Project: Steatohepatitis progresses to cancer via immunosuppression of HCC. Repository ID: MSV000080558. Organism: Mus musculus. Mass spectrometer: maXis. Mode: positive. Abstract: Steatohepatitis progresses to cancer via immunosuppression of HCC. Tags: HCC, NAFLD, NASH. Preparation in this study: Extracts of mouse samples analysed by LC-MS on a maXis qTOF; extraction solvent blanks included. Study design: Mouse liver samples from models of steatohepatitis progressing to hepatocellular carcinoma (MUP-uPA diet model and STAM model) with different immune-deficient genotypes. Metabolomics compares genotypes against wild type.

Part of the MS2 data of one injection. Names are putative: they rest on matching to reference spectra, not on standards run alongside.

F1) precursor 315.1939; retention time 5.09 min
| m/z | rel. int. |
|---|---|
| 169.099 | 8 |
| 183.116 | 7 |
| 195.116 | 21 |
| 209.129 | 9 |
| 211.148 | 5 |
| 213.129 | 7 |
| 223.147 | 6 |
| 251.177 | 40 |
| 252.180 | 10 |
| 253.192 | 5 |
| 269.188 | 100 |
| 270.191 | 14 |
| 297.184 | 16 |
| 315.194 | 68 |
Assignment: Ion formula C20H27O3+; adduct and structure open. Class: Prenol lipids.
Assigned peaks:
  315.194 = C20H27O3+ (precursor)
  297.184 = C20H25O2+
  269.188 = C19H25O+
  253.192 = C19H25+
  251.177 = C19H23+
  223.147 = C17H19+
  213.129 = C15H17O+
  211.148 = C16H19+
  195.116 = C15H15+
  183.116 = C14H15+

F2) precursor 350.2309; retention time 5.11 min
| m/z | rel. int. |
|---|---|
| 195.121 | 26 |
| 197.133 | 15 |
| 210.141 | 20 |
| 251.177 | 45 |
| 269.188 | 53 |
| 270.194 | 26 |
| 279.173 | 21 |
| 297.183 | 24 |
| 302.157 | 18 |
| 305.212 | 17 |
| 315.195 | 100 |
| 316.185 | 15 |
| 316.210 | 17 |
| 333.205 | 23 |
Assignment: Ion formula C20H32NO4+; adduct and structure open.
Assigned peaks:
  333.205 = C20H29O4+
  315.195 = C20H27O3+
  305.212 = C19H29O3+
  297.183 = C20H25O2+
  279.173 = C20H23O+
  269.188 = C19H25O+
  251.177 = C19H23+

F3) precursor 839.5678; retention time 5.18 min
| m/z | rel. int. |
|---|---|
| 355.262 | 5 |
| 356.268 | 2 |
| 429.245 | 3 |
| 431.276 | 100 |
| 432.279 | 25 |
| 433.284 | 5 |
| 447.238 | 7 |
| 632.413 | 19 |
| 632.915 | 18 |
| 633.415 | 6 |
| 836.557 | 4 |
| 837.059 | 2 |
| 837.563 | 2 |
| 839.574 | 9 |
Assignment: Ion formula C48H80NaO10+; adduct and structure open.

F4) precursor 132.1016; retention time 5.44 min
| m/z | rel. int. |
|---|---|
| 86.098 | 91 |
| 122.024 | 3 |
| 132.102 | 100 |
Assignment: Ion C6H14NO2+, likely [M+H]+ of C6H13NO2; structure open. Class: Carboxylic acids and derivatives.
Ranked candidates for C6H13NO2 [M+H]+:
  Leucine, CC(C)CC(N)C(=O)O (14%)
  Isoleucine, CCC(C)C(N)C(=O)O (6%)
  other (80%)
Assigned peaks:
  132.102 = C6H14NO2+ (precursor)
  86.098 = C5H12N+

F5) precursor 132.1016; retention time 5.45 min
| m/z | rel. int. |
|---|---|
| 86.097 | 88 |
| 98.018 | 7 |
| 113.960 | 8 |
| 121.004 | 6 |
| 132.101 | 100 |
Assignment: Ion C6H14NO2+, likely [M+H]+ of C6H13NO2; structure open.
Ranked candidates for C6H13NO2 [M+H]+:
  Isoleucine, CCC(C)C(N)C(=O)O (30%)
  Leucine, CC(C)CC(N)C(=O)O (5%)
  other (65%)
Assigned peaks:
  132.101 = C6H14NO2+ (precursor)
  86.097 = C5H12N+

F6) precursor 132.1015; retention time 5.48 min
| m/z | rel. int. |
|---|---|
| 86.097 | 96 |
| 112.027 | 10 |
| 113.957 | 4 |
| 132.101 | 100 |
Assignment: Ion C6H14NO2+, likely [M+H]+ of C6H13NO2; structure open.
Ranked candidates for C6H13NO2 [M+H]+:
  Isoleucine, CCC(C)C(N)C(=O)O (30%)
  Leucine, CC(C)CC(N)C(=O)O (5%)
  other (65%)
Assigned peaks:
  132.101 = C6H14NO2+ (precursor)
  86.097 = C5H12N+

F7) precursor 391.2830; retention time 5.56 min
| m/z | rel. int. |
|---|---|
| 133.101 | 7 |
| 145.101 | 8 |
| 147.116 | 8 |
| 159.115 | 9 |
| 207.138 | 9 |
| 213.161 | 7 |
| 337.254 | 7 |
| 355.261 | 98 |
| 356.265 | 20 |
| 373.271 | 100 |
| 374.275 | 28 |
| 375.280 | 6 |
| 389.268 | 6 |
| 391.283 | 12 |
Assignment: Tentative: cholic acid (C24H40O5, [M+H-H2O]+), CC(CCC(=O)O)C1CCC2C3C(O)CC4CC(O)CCC4(C)C3CC(O)C12C, or a close isomer.
Assigned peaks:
  391.283 = C24H39O4+ (precursor)
  373.271 = C24H37O3+
  355.261 = C24H35O2+
  337.254 = C24H33O+
  207.138 = C13H19O2+
  147.116 = C11H15+
  145.101 = C11H13+
  133.101 = C10H13+

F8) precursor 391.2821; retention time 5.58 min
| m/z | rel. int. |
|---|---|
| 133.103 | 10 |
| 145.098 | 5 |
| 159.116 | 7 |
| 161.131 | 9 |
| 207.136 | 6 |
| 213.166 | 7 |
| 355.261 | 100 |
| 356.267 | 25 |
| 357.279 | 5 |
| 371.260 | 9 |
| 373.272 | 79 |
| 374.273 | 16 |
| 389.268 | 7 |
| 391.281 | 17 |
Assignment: Ion formula C24H39O4+; adduct and structure open.
Assigned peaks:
  391.281 = C24H39O4+ (precursor)
  373.272 = C24H37O3+
  355.261 = C24H35O2+
  207.136 = C13H19O2+
  161.131 = C12H17+
  159.116 = C12H15+
  133.103 = C10H13+

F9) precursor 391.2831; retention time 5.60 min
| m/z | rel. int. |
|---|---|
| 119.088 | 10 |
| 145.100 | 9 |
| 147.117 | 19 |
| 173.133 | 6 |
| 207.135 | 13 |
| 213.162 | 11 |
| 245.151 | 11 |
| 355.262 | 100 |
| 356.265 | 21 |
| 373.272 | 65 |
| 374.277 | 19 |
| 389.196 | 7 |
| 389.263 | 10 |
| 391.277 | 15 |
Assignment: Ion formula C24H39O4+; adduct and structure open. Class: Steroids and steroid derivatives. Possibly formed in the source.
Assigned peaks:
  373.272 = C24H37O3+
  355.262 = C24H35O2+
  245.151 = C16H21O2+
  213.162 = C16H21+
  173.133 = C13H17+
  147.117 = C11H15+
  145.100 = C11H13+

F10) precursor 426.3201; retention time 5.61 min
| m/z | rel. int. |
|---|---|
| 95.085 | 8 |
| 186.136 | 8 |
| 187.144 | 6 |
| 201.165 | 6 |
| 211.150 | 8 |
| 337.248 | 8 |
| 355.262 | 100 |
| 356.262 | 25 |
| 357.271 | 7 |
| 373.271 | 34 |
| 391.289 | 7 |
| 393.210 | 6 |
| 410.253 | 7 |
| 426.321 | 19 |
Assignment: Ion formula C24H44NO5+; adduct and structure open.
Assigned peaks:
  426.321 = C24H44NO5+ (precursor)
  373.271 = C24H37O3+
  356.262 = C23H34NO2+
  355.262 = C24H35O2+
  211.150 = C16H19+
  201.165 = C15H21+
  95.085 = C7H11+

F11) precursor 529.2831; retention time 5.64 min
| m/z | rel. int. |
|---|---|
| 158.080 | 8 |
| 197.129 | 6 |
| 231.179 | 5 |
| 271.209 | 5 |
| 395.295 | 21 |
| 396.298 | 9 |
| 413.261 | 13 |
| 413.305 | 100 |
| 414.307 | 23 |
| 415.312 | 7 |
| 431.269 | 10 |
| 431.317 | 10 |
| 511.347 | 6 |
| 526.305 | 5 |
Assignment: Ion formula C27H45O8S+; adduct and structure open. Class: Steroids and steroid derivatives.
Assigned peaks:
  431.317 = C27H43O4+
  413.305 = C24H45O3S+
  395.295 = C24H43O2S+
  271.209 = C16H31OS+
  231.179 = C13H27OS+

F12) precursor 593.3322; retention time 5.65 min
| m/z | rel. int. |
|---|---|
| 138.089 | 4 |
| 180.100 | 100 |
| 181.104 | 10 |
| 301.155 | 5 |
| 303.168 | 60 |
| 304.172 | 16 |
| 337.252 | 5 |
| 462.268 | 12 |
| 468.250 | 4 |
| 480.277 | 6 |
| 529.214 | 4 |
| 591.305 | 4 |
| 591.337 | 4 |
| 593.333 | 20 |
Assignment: Ion C33H45N4O6+, likely [M+H]+ of C33H44N4O6; structure open.
Ranked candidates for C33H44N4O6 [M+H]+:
  Urobilinogen, CCC1=C(C)C(Cc2[nH]c(Cc3[nH]c(CC4NC(=O)C(C)=C4CC)c(C)c3CCC(=O)O)c(CCC(=O)O)c2C)NC1=O (47%)
  CCC1=C(C)C(Cc2[nH]c(Cc3[nH]c(CC4NC(=O)C(CC)=C4C)c(C)c3CCC(=O)O)c(CCC(=O)O)c2C)NC1=O (14%)
  other (39%)
Assigned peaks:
  593.333 = C33H45N4O6+ (precursor)
  337.252 = C24H33O+
  301.155 = C17H21N2O3+

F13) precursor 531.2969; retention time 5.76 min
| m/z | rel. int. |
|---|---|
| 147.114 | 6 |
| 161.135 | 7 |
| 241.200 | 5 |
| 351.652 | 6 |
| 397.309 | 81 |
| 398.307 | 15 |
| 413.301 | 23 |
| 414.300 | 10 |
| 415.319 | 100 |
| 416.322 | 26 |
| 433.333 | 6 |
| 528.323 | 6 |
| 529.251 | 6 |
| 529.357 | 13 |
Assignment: Ion formula C27H47O8S+; adduct and structure open.
Ranked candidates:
  5beta-scymnol sulfate, CC(CCC(O)C(CO)COS(=O)(=O)O)C1CCC2C3C(O)CC4CC(O)CCC4(C)C3CC(O)C12C as [M+H-H2O]+ (19%)
  CC(CCCC(C)C1CCC2C3C(O)CC4CC(OS(=O)(=O)O)CCC4(C)C3CC(O)C12C)C(=O)O as [M+H]+ (in silico) (3%)
  other (78%)
Assigned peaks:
  433.333 = C27H45O4+
  415.319 = C24H47O3S+
  397.309 = C24H45O2S+
  241.200 = C15H29S+
  161.135 = C9H21S+

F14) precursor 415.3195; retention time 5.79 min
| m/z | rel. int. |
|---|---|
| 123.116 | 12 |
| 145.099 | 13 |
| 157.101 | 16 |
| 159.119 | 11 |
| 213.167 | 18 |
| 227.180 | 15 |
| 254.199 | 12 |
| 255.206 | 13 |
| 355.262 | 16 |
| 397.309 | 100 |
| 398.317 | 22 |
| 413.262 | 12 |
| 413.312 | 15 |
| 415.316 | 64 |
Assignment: Ion formula C27H43O3+; adduct and structure open. Class: Steroids and steroid derivatives.
Assigned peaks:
  397.309 = C27H41O2+
  355.262 = C24H35O2+
  227.180 = C17H23+
  157.101 = C12H13+
  123.116 = C9H15+

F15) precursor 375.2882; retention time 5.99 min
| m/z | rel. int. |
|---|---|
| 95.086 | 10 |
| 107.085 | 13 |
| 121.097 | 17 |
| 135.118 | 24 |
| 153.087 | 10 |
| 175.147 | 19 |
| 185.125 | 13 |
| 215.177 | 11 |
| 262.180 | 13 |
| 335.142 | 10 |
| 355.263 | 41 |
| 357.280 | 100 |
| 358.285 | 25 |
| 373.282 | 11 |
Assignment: Ion formula C24H39O3+; adduct and structure open.
Assigned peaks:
  357.280 = C24H37O2+
  215.177 = C16H23+
  175.147 = C13H19+
  135.118 = C10H15+
  107.085 = C8H11+
  95.086 = C7H11+

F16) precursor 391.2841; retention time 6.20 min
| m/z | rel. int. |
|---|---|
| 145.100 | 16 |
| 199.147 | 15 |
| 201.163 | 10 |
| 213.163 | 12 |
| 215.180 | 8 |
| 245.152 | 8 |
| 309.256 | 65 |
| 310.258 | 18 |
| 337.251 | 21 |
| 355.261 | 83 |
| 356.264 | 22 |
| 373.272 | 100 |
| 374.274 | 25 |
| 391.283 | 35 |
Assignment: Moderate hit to 12-Ketolithocholic acid, CC(CCC(=O)O)C1CCC2C3CCC4CC(O)CCC4(C)C3CC(=O)C12C; C24H38O4 as [M+H]+. The formula is firmer than the structure.
Assigned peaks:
  391.283 = C24H39O4+ (precursor)
  373.272 = C24H37O3+
  355.261 = C24H35O2+
  337.251 = C24H33O+
  309.256 = C23H33+
  245.152 = C16H21O2+
  215.180 = C16H23+
  213.163 = C16H21+
  201.163 = C15H21+
  199.147 = C15H19+
  145.100 = C11H13+

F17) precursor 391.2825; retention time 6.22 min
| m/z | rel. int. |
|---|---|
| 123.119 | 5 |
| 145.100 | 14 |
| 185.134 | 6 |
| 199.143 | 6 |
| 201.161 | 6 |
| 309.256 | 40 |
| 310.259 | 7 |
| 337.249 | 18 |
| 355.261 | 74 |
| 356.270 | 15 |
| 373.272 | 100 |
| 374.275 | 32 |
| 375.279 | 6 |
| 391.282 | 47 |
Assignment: Tentative: 12-Ketolithocholic acid (C24H38O4, [M+H]+), CC(CCC(=O)O)C1CCC2C3CCC4CC(O)CCC4(C)C3CC(=O)C12C, or a close isomer.
Assigned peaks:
  391.282 = C24H39O4+ (precursor)
  373.272 = C24H37O3+
  355.261 = C24H35O2+
  337.249 = C24H33O+
  309.256 = C23H33+
  145.100 = C11H13+

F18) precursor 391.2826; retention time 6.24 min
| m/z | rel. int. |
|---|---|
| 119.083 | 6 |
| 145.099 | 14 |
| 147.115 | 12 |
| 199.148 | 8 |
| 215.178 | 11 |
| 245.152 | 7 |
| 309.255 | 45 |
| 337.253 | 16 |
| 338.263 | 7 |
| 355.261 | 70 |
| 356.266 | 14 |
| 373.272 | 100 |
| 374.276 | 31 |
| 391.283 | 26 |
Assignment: Formula C24H38O4, ion [M+H]+. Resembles 12-Ketolithocholic acid (CC(CCC(=O)O)C1CCC2C3CCC4CC(O)CCC4(C)C3CC(=O)C12C) but not peak for peak; possibly an isomer. The isomer 3a,7k-chenodeoxy-cholic-acid (CC(CCC(=O)O)C1CCC2C3C(=O)CC4CC(O)CCC4(C)C3CCC12C) fits about as well.
Assigned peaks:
  391.283 = C24H39O4+ (precursor)
  373.272 = C24H37O3+
  355.261 = C24H35O2+
  337.253 = C24H33O+
  309.255 = C23H33+
  245.152 = C16H21O2+
  215.178 = C16H23+
  199.148 = C15H19+

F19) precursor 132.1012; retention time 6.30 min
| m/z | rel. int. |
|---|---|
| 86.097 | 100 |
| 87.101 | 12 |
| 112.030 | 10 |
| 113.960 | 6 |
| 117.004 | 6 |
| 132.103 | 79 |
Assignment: Ion C6H14NO2+, likely [M+H]+ of C6H13NO2; structure open.
Ranked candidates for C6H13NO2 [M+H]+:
  Leucine, CC(C)CC(N)C(=O)O (45%)
  Isoleucine, CCC(C)C(N)C(=O)O (9%)
  other (46%)
Assigned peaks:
  132.103 = C6H14NO2+ (precursor)
  86.097 = C5H12N+

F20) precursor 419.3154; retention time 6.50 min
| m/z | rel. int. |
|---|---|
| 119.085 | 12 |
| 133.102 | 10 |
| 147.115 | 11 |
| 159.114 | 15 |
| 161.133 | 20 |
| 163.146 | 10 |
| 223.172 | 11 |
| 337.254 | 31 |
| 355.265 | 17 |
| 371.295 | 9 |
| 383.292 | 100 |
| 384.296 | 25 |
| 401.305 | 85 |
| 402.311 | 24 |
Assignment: Ion C26H43O4+, likely [M+H]+ of C26H42O4; structure open.
Assigned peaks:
  401.305 = C26H41O3+
  383.292 = C26H39O2+
  371.295 = C25H39O2+
  355.265 = C24H35O2+
  337.254 = C24H33O+
  163.146 = C12H19+
  161.133 = C12H17+
  133.102 = C10H13+
  119.085 = C9H11+

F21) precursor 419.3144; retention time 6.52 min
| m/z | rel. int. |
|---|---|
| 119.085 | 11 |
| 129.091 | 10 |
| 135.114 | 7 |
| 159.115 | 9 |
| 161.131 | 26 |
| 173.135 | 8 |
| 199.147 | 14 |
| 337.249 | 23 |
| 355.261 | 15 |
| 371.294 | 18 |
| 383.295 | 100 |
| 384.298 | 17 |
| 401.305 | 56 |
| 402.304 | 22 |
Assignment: Ion formula C26H43O4+; adduct and structure open.
Assigned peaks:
  401.305 = C26H41O3+
  383.295 = C26H39O2+
  371.294 = C25H39O2+
  355.261 = C24H35O2+
  337.249 = C24H33O+
  199.147 = C15H19+
  161.131 = C12H17+
  129.091 = C7H13O2+
  119.085 = C9H11+

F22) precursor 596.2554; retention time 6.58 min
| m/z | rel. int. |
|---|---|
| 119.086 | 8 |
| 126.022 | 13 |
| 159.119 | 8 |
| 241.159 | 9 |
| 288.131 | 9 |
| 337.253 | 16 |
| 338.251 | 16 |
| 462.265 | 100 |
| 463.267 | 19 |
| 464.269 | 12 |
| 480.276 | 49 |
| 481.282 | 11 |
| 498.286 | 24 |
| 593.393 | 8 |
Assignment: Ion C26H46NO10S2+, likely [M+H]+ of C26H45NO10S2; structure open.
Ranked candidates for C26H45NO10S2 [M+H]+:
  3-Sulfocholyltaurine, CC(CCC(=O)NCCS(=O)(=O)O)C1CCC2C3C(O)CC4CC(OS(=O)(=O)O)CCC4(C)C3CC(O)C12C (8%)
  CC(CCC(=O)NCCS(=O)(=O)O)C1CCC2C3C(OS(=O)(=O)O)C(O)C4CC(O)CCC4(C)C3CCC12C (3%)
  other (89%)
Assigned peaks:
  498.286 = C26H44NO6S+
  288.131 = C9H22NO9+
  241.159 = C17H21O+
  159.119 = C9H19S+
  126.022 = C2H8NO3S+
  119.086 = C9H11+

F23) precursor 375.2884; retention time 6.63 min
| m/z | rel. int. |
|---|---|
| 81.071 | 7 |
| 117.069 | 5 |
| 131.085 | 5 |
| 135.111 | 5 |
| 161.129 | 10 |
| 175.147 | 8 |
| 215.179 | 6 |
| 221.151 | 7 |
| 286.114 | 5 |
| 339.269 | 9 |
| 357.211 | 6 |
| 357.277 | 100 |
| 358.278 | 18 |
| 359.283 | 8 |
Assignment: Ion formula C24H39O3+; adduct and structure open.
Assigned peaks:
  357.277 = C24H37O2+
  339.269 = C24H35O+
  215.179 = C16H23+
  175.147 = C13H19+
  131.085 = C10H11+
  117.069 = C9H9+
  81.071 = C6H9+

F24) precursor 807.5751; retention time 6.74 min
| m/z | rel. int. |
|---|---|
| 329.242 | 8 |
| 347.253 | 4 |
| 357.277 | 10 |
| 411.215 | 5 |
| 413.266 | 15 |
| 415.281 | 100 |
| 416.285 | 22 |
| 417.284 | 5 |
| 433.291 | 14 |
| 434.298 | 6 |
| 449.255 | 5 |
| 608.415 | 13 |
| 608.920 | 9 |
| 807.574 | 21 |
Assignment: Ion formula C48H80NaO8+; adduct and structure open.
Assigned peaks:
  807.574 = C48H80NaO8+ (precursor)
  329.242 = C20H34NaO2+

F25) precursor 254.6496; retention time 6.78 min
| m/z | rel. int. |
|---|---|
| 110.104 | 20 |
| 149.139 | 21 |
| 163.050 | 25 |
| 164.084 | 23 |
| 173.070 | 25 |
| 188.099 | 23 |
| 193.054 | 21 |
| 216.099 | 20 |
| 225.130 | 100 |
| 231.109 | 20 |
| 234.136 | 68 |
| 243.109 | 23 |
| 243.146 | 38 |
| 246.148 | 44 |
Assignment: Unassigned.

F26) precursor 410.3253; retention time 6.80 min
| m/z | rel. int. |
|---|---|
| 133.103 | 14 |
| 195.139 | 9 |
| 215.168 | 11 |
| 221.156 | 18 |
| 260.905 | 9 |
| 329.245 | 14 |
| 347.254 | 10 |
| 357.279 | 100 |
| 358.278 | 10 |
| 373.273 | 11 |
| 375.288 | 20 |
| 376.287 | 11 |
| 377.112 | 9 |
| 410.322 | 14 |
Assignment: Ion formula C24H44NO4+; adduct and structure open.
Assigned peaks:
  410.322 = C24H44NO4+ (precursor)
  376.287 = C23H38NO3+
  375.288 = C24H39O3+
  358.278 = C23H36NO2+
  357.279 = C24H37O2+
  347.254 = C22H35O3+
  329.245 = C22H33O2+
  195.139 = C12H19O2+
  133.103 = C10H13+

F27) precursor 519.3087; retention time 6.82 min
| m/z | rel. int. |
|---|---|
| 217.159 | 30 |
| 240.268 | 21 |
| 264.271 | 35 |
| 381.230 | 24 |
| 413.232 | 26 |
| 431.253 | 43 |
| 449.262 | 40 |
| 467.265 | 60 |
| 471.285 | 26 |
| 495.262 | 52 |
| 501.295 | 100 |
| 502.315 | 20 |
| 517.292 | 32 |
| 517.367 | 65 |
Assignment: Not annotated.

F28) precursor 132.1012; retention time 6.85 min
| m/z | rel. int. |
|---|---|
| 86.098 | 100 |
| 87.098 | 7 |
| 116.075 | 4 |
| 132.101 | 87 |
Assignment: Ion C6H14NO2+, likely [M+H]+ of C6H13NO2; structure open. Class: Carboxylic acids and derivatives.
Ranked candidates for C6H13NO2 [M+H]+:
  2-(propylamino)propanoic acid, CCCNC(C)C(=O)O (7%)
  Leucine, CC(C)CC(N)C(=O)O (7%)
  other (86%)
Assigned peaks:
  132.101 = C6H14NO2+ (precursor)
  86.098 = C5H12N+

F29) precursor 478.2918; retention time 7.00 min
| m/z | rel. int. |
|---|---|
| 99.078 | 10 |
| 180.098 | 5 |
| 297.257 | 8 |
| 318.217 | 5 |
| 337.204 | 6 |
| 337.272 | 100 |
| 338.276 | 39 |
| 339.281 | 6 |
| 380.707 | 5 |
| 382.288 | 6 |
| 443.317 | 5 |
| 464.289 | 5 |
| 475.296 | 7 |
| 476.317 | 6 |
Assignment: Level 3: LPE 18:2 | C23H44NO7P | [M+H]+.
Assigned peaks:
  337.272 = C21H37O3+
  318.217 = C16H33NO3P+
  297.257 = C22H33+

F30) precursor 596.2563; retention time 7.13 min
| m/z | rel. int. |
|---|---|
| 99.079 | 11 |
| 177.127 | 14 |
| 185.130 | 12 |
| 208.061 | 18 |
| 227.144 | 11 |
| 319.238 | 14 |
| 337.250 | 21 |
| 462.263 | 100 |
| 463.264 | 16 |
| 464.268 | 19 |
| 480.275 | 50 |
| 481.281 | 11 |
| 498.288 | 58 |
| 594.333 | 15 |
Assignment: Ion C26H46NO10S2+, likely [M+H]+ of C26H45NO10S2; structure open.
Ranked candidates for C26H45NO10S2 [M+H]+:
  3-Sulfocholyltaurine, CC(CCC(=O)NCCS(=O)(=O)O)C1CCC2C3C(O)CC4CC(OS(=O)(=O)O)CCC4(C)C3CC(O)C12C (16%)
  CC(CCC(=O)NCCS(=O)(=O)O)C1CCC2C3C(OS(=O)(=O)O)CC4CC(O)CCC4(C)C3CC(O)C12C (6%)
  other (78%)
Assigned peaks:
  498.288 = C26H44NO6S+
  337.250 = C24H33O+
  319.238 = C24H31+
  208.061 = C10H10NO4+
  177.127 = C12H17O+
  99.079 = C6H11O+

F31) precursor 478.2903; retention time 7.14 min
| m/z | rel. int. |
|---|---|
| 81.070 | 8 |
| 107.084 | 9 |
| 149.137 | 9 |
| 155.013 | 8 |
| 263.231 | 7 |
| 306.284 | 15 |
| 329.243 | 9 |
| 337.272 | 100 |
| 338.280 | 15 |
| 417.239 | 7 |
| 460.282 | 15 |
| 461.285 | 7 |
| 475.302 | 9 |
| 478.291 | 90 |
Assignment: Fragments are those of a lysophosphatidylethanolamine. Mass fits LPE 18:2, C23H44NO7P, as [M+H]+. Double-bond position and branching are not determined.
Assigned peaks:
  478.291 = C23H45NO7P+ (precursor)
  460.282 = C23H43NO6P+
  417.239 = C21H38O6P+
  338.280 = C17H41NO3P+
  337.272 = C21H37O3+
  81.070 = C6H9+

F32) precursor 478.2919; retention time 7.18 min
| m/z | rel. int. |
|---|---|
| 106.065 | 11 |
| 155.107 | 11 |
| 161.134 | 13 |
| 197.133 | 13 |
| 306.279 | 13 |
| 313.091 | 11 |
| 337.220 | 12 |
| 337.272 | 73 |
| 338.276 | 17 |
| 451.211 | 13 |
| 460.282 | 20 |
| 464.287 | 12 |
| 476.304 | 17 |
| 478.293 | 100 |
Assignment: lysophosphatidylethanolamine; LPE 18:2; C23H44NO7P; [M+H]+. The chain is known only by its carbons and double bonds.
Assigned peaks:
  478.293 = C23H45NO7P+ (precursor)
  460.282 = C23H43NO6P+
  337.272 = C21H37O3+
  306.279 = C20H36NO+
  197.133 = C15H17+
  161.134 = C12H17+
  155.107 = C9H15O2+
  106.065 = C7H8N+

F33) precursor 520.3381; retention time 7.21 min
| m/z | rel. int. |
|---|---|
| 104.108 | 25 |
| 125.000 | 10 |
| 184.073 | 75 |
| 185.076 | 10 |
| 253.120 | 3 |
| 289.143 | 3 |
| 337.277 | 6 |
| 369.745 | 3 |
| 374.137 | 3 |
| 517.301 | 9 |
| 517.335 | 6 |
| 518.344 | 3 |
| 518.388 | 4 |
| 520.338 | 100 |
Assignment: lysophosphatidylcholine; LPC 18:2; C26H50NO7P; [M+H]+.
Assigned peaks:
  520.338 = C26H51NO7P+ (precursor)
  184.073 = C5H15NO4P+
  125.000 = C2H6O4P+
  104.108 = C5H14NO+
